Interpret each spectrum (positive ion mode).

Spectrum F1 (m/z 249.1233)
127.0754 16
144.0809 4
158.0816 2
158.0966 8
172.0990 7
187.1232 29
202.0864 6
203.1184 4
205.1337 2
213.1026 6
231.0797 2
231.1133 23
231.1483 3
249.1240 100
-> Ion formula C13H17N2O3+; adduct and structure open. RT = 1.5 min

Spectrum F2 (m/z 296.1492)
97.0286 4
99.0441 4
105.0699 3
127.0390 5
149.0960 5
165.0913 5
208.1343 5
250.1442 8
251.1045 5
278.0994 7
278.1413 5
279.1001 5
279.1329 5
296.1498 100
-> Ion formula C15H22NO5+; adduct and structure open. RT = 1.3 min

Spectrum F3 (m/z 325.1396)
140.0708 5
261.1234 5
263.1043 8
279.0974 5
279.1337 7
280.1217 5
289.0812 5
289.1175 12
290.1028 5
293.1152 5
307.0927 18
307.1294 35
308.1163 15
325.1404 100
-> Fragment formulas: 307.1294 C15H19N2O5+, 279.1337 C14H19N2O4+, 279.0974 C13H15N2O5+. Ion formula C15H21N2O6+; adduct and structure open. RT = 1.5 min

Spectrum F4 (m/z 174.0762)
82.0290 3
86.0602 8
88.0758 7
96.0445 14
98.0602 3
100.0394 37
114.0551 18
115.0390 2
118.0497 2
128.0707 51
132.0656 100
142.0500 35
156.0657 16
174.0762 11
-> Peaks explained: 132.0656 C5H10NO3+, 128.0707 C6H10NO2+. C7H12NO4+; most likely C7H11NO4 as [M+H]+. No structure assigned. Class: Carboxylic acids and derivatives. RT = 1.5 min

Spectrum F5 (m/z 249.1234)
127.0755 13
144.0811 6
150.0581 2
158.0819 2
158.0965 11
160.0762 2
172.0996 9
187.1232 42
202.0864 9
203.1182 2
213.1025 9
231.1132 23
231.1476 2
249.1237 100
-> Peaks explained: 231.1132 C13H15N2O2+, 187.1232 C12H15N2+, 158.0965 C11H12N+, 127.0755 C7H11O2+. Ion formula C13H17N2O3+; adduct and structure open. RT = 1.6 min

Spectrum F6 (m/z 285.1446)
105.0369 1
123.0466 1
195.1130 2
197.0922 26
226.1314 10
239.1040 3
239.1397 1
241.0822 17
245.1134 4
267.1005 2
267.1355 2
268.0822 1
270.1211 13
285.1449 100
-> Peaks explained: 241.0822 C10H13N2O5+, 197.0922 C9H13N2O3+, 195.1130 C10H15N2O2+. Formula C13H20N2O5, ion [M+H]+. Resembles Palythene (CC=CNC1=C(OC)C(=NCC(=O)O)CC(O)(CO)C1) but not peak for peak; possibly an isomer. Alternative with the same formula: CCC=NC1=C(OC)C(=NCC(=O)O)CC(O)(CO)C1. Compound class: Organic acids and derivatives > Carboxylic acids and derivatives. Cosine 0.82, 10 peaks. RT = 1.3 min

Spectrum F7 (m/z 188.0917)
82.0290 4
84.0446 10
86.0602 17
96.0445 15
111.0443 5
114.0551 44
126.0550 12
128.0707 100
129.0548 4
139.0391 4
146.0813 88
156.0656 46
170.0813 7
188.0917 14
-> Ion formula C8H14NO4+; adduct and structure open. Class: Organooxygen compounds. RT = 1.6 min

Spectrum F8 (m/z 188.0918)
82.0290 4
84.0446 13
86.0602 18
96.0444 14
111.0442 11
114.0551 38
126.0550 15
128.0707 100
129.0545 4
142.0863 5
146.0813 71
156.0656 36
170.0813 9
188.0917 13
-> Ion formula C8H14NO4+; adduct and structure open. Class: Organooxygen compounds. RT = 1.5 min

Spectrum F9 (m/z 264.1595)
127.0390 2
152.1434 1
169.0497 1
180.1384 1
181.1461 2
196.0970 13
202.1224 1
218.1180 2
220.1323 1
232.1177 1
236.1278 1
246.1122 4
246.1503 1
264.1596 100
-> Ion formula C15H22NO3+; adduct and structure open. RT = 1.5 min

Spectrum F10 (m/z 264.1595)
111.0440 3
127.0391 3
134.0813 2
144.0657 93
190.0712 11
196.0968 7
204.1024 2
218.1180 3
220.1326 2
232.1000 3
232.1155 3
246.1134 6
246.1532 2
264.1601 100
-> Assigned ions: 196.0968 C10H14NO3+, 144.0657 C6H10NO3+. Ion formula C15H22NO3+; adduct and structure open. RT = 1.3 min

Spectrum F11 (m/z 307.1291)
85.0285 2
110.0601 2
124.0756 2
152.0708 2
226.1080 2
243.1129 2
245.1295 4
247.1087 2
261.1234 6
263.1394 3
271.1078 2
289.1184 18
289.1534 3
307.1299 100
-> Main product ions: 289.1184 C15H17N2O4+, 271.1078 C15H15N2O3+, 263.1394 C14H19N2O3+, 261.1234 C14H17N2O3+, 245.1295 C14H17N2O2+, 85.0285 C4H5O2+. Ion formula C15H19N2O5+; adduct and structure open. RT = 1.5 min

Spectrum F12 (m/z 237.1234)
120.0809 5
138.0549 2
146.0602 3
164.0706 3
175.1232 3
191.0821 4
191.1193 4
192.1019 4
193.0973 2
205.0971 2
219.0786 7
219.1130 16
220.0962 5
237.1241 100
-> Peaks explained: 220.0962 C12H14NO3+, 219.1130 C12H15N2O2+, 192.1019 C11H14NO2+, 120.0809 C8H10N+. Ion formula C12H17N2O3+; adduct and structure open. RT = 1.6 min

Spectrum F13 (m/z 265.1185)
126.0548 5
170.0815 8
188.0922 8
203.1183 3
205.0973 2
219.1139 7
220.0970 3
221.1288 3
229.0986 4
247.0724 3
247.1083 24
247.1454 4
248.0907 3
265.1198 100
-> Fragments: 247.1083 C13H15N2O3+, 170.0815 C8H12NO3+. Ion formula C13H17N2O4+; adduct and structure open. RT = 1.4 min

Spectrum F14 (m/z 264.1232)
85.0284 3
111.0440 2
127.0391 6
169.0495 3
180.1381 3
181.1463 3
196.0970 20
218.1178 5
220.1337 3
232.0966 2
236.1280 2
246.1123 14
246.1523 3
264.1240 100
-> Ion formula C14H18NO4+; adduct and structure open. RT = 1.6 min

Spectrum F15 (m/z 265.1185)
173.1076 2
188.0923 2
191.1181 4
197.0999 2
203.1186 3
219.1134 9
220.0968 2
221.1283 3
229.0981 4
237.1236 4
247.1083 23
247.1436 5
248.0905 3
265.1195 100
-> Main product ions: 247.1083 C13H15N2O3+, 229.0981 C13H13N2O2+, 219.1134 C12H15N2O2+. Ion formula C13H17N2O4+; adduct and structure open. RT = 1.7 min

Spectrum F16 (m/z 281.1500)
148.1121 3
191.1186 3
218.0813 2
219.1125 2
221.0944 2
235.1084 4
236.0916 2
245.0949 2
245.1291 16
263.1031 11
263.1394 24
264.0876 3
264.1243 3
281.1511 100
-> Ion formula C14H21N2O4+; adduct and structure open. RT = 1.6 min

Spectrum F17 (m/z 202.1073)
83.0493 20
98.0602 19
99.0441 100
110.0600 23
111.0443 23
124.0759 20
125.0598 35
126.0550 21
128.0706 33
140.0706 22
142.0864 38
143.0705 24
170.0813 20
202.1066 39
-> Fragments: 142.0864 C7H12NO2+, 128.0706 C6H10NO2+, 125.0598 C7H9O2+, 99.0441 C5H7O2+. Ion formula C9H16NO4+; adduct and structure open. RT = 1.4 min

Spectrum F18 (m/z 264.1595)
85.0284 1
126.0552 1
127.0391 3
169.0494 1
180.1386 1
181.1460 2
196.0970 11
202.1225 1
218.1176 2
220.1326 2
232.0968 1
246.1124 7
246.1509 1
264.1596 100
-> Fragments: 220.1326 C13H18NO2+, 218.1176 C13H16NO2+, 196.0970 C10H14NO3+, 127.0391 C6H7O3+. Ion formula C15H22NO3+; adduct and structure open. RT = 1.6 min

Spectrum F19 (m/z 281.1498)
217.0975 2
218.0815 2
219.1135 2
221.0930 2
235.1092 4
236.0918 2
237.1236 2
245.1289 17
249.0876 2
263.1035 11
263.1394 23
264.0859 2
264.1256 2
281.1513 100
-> Ion formula C14H21N2O4+; adduct and structure open. RT = 1.5 min

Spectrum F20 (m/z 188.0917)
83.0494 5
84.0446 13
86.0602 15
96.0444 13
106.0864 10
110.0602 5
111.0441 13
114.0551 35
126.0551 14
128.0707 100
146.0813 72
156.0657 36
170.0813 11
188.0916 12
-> Fragment formulas: 156.0657 C7H10NO3+, 146.0813 C6H12NO3+, 128.0707 C6H10NO2+, 114.0551 C5H8NO2+. Ion formula C8H14NO4+; adduct and structure open. Class: Organooxygen compounds. RT = 1.4 min

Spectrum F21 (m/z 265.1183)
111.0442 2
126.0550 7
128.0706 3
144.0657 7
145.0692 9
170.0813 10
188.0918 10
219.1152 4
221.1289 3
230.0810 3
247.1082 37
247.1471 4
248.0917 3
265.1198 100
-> Assigned ions: 248.0917 C13H14NO4+, 247.1082 C13H15N2O3+, 188.0918 C8H14NO4+, 170.0813 C8H12NO3+, 144.0657 C6H10NO3+, 126.0550 C6H8NO2+. Ion formula C13H17N2O4+; adduct and structure open. RT = 1.3 min

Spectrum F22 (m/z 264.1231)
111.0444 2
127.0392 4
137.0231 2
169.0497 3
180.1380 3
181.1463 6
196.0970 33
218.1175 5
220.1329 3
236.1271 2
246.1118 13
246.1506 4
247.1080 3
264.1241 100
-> Fragment formulas: 246.1118 C14H16NO3+, 218.1175 C13H16NO2+, 196.0970 C10H14NO3+, 180.1380 C11H18NO+, 169.0497 C8H9O4+, 127.0392 C6H7O3+. Ion formula C14H18NO4+; adduct and structure open. RT = 1.5 min

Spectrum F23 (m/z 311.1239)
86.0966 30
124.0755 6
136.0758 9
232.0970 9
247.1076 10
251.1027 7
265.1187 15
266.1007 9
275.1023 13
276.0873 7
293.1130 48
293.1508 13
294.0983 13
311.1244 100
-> C14H19N2O6+; most likely C14H18N2O6 as [M+H]+. No structure assigned. RT = 1.4 min

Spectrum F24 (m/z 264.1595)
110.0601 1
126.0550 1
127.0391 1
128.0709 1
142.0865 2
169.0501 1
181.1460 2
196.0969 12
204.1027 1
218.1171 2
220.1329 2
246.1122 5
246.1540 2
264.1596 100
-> Main product ions: 220.1329 C13H18NO2+, 218.1171 C13H16NO2+, 204.1027 C12H14NO2+, 196.0969 C10H14NO3+, 142.0865 C7H12NO2+, 127.0391 C6H7O3+. Ion formula C15H22NO3+; adduct and structure open. RT = 1.5 min

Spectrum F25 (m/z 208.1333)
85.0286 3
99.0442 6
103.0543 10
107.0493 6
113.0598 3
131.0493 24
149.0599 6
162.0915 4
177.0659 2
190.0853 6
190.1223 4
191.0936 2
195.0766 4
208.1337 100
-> Fragment formulas: 162.0915 C10H12NO+, 149.0599 C9H9O2+, 131.0493 C9H7O+, 107.0493 C7H7O+, 103.0543 C8H7+, 99.0442 C5H7O2+. Ion formula C12H18NO2+; adduct and structure open. RT = 1.5 min

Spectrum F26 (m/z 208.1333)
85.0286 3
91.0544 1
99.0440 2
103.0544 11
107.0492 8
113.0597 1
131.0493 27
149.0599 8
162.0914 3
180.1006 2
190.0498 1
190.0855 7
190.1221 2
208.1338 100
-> Fragments: 149.0599 C9H9O2+, 131.0493 C9H7O+, 107.0492 C7H7O+, 103.0544 C8H7+. Ion formula C12H18NO2+; adduct and structure open. RT = 1.6 min

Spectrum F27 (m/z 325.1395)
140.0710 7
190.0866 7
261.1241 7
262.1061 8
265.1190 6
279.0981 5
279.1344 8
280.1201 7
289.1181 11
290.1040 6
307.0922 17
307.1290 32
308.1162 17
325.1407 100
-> Ion formula C15H21N2O6+; adduct and structure open. RT = 1.6 min

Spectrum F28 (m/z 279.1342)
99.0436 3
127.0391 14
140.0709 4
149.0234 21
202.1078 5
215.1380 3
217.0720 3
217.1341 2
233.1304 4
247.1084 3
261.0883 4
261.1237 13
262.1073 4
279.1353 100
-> Main product ions: 149.0234 C8H5O3+, 127.0391 C6H7O3+. Ion formula C14H19N2O4+; adduct and structure open. RT = 1.5 min

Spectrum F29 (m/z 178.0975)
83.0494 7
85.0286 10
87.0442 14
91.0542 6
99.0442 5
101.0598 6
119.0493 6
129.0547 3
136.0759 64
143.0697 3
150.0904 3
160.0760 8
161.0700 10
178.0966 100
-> Ion formula C9H12N3O+; adduct and structure open. RT = 1.3 min

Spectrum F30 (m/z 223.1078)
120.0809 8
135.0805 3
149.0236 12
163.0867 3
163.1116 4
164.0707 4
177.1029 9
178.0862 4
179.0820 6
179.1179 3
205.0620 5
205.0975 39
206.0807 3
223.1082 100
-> Ion formula C11H15N2O3+; adduct and structure open. RT = 1.6 min

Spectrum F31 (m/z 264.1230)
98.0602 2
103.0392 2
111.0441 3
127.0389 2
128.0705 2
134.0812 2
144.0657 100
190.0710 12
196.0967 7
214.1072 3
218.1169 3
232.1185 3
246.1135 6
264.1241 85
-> Ion formula C14H18NO4+; adduct and structure open. RT = 1.3 min

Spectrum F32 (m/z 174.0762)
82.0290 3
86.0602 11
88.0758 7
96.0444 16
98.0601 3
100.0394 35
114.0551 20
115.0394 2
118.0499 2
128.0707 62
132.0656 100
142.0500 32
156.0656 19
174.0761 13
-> Ion formula C7H12NO4+; adduct and structure open. Class: Carboxylic acids and derivatives. RT = 1.4 min

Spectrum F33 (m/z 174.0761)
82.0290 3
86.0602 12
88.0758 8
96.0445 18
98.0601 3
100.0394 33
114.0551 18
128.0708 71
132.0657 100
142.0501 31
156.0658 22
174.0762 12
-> C7H12NO4+; most likely C7H11NO4 as [M+H]+. No structure assigned. Class: Carboxylic acids and derivatives. RT = 1.6 min

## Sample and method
Source given for the study: Ocean Environmental Samples
Mass spectrometer: Q Exactive
Run details: method: Q Exactive
Title: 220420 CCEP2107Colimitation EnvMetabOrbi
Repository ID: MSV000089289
